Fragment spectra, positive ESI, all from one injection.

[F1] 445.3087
strong (>30%): 427.303 [C20H39N6O4+] 187.108 [C8H15N2O3+] 116.070 [C5H10NO2+] 215.102 99.091 [C5H11N2+] 409.291 [C20H37N6O3+]
medium (5-30%): 128.106 [C7H14NO+] 229.155 445.313 [C20H41N6O5+ (precursor)] 367.270 [C19H35N4O3+] 428.305 100.074 [C5H10NO+] 142.097 [C6H12N3O+] 212.176
Assignment: Ion formula C20H41N6O5+; adduct and structure open. Another ion of the same compound would help confirm this. Estimated probability 0.90. Retention time: 4.8 min.

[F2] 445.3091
strong (>30%): 427.303 [C20H39N6O4+] 99.090 [C5H11N2+] 409.292 [C20H37N6O3+]
medium (5-30%): 128.106 [C7H14NO+] 428.306 100.075 [C5H10NO+] 367.270 [C19H35N4O3+] 445.313 [C20H41N6O5+ (precursor)] 142.097 [C6H12N3O+] 141.113 [C6H13N4+] 212.176 410.295 195.149 [C11H19N2O+] 116.070 [C5H10NO2+]
Assignment: Ion formula C20H41N6O5+; adduct and structure open. Another ion of the same compound would help confirm this. Estimated probability 0.92. Retention time: 4.8 min.

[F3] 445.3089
strong (>30%): 427.302 [C20H39N6O4+] 99.091 [C5H11N2+] 409.292 [C20H37N6O3+]
medium (5-30%): 428.305 367.270 [C19H35N4O3+] 445.313 [C20H41N6O5+ (precursor)] 128.106 [C7H14NO+] 142.097 [C6H12N3O+] 100.075 [C5H10NO+] 212.175 [C11H22N3O+] 141.113 [C6H13N4+] 410.295 195.149 [C11H19N2O+] 237.171 [C12H21N4O+]
Assignment: Ion formula C20H41N6O5+; adduct and structure open. Another ion of the same compound would help confirm this. Estimated probability 0.95. Retention time: 4.9 min.

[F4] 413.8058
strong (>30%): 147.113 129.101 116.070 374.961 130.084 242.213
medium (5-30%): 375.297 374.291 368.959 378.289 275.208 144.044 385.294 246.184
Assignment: Unknown. Retention time: 6.7 min.

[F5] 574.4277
strong (>30%): 340.259 100.111 [C6H14N+]
medium (5-30%): 227.176 453.343 341.263 199.180 [C11H23N2O+] 196.133 [C11H18NO2+] 142.086 [C7H12NO2+] 454.346 114.091 [C6H12NO+]
weak (<5%): 101.114 228.179
Assignment: C32H56N5O4+; most likely C32H55N5O4 as [M+H]+. No structure assigned. Estimated probability 0.98. Retention time: 7.5 min.
Chance of each structure for C32H55N5O4 [M+H]+: 13% CC(C)C(NC(=O)C(C(C)C)N(C)C)C(=O)N(C)C(C(=O)N(C)C(C(=O)NCCc1ccccc1)C(C)C)C(C)C (in silico) | 12% Rhabdopeptide 2, CNC(C(=O)N(C)C(CC(C)C)C(=O)NC(C(=O)N(C)C(C(=O)NCCc1ccccc1)C(C)C)C(C)C)C(C)C | 10% Rhabdopeptide 1, CNC(CC(C)C)C(=O)N(C)C(C(=O)NC(C(=O)N(C)C(C(=O)NCCc1ccccc1)C(C)C)C(C)C)C(C)C | 8% CNC(CC(C)C)C(=O)NC(C(=O)N(C)C(C(=O)N(C)C(C(=O)NCCc1ccccc1)C(C)C)C(C)C)C(C)C | 57% not listed

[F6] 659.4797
strong (>30%): 425.312 326.244 213.160 [C11H21N2O2+] 538.395 312.228 185.164 [C10H21N2O+]
medium (5-30%): 426.314 196.133 [C11H18NO2+] 539.398 327.247 313.231 142.085 [C7H12NO2+] 295.201
weak (<5%): 214.163
Assignment: C36H63N6O5+; most likely C36H62N6O5 as [M+H]+. No structure assigned. Class: Carboxylic acids and derivatives. Estimated probability 0.98. Retention time: 7.7 min.
Chance of each structure for C36H62N6O5 [M+H]+: 18% Rhabdopeptide N, CNC(C(=O)NC(C(=O)N(C)C(C(=O)NC(C(=O)N(C)C(C(=O)NCCc1ccccc1)C(C)C)C(C)C)C(C)C)C(C)C)C(C)C | 12% CC(C)C(N)C(=O)N(C)C(C(=O)NC(C(=O)N(C)C(C(=O)N(C)C(C(=O)NCCc1ccccc1)C(C)C)C(C)C)C(C)C)C(C)C (in silico) | 7% Rhabdopeptide L, CNC(C(=O)NC(C(=O)NC(C(=O)N(C)C(C(=O)N(C)C(C(=O)NCCc1ccccc1)C(C)C)C(C)C)C(C)C)C(C)C)C(C)C | 3% Rhabdopeptide M, CNC(C(=O)NC(C(=O)N(C)C(C(=O)N(C)C(C(=O)NC(C(=O)NCCc1ccccc1)C(C)C)C(C)C)C(C)C)C(C)C)C(C)C | 60% not listed

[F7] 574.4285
strong (>30%): 326.244 213.160 [C11H21N2O2+]
medium (5-30%): 453.343 340.260 100.111 [C6H14N+] 185.165 [C10H21N2O+] 327.247 210.149 [C12H20NO2+] 454.347
weak (<5%): 341.263 214.163 156.102 227.175 128.106
Assignment: C32H56N5O4+; most likely C32H55N5O4 as [M+H]+. No structure assigned. Estimated probability 0.98. Retention time: 7.7 min.
Chance of each structure for C32H55N5O4 [M+H]+: 11% CNC(C(=O)NC(C(=O)N(C)C(C(=O)N(C)C(CC(C)C)C(=O)NCCc1ccccc1)C(C)C)C(C)C)C(C)C (in silico) | 10% Rhabdopeptide 1, CNC(CC(C)C)C(=O)N(C)C(C(=O)NC(C(=O)N(C)C(C(=O)NCCc1ccccc1)C(C)C)C(C)C)C(C)C | 4% CCC(C)C(C(=O)NCCc1ccccc1)N(C)C(=O)C(C(C)C)N(C)C(=O)C(NC(=O)C(NC)C(C)C)C(C)C (in silico) | 3% CNC(CC(C)C)C(=O)NC(C(=O)N(C)C(C(=O)N(C)C(C(=O)NCCc1ccccc1)C(C)C)C(C)C)C(C)C | 72% not listed

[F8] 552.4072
strong (>30%): 285.181 241.192 313.175 [C15H25N2O5+] 245.186 326.245 [C17H32N3O3+] 269.187 213.159 [C11H21N2O2+]
medium (5-30%): 196.133 [C11H18NO2+] 186.112 [C9H16NO3+] 142.087 [C7H12NO2+] 140.105 [C8H14NO+] 155.120 552.410 [C29H54N5O5+ (precursor)] 197.164 [C11H21N2O+]
Assignment: Ion formula C29H54N5O5+; adduct and structure open. Another ion of the same compound would help confirm this. Estimated probability 0.92. Retention time: 7.8 min.

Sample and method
Source: Photorhabdus or Xenorhabdus
Acquired on: impact
Preparation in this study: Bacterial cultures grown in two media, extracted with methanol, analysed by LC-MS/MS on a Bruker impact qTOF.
Sample metadata: method: Bruker impact qTOF LC-MS/MS; extract: methanol; material: bacterial culture extract
Project: PhotoXeno Thai screen
Keywords: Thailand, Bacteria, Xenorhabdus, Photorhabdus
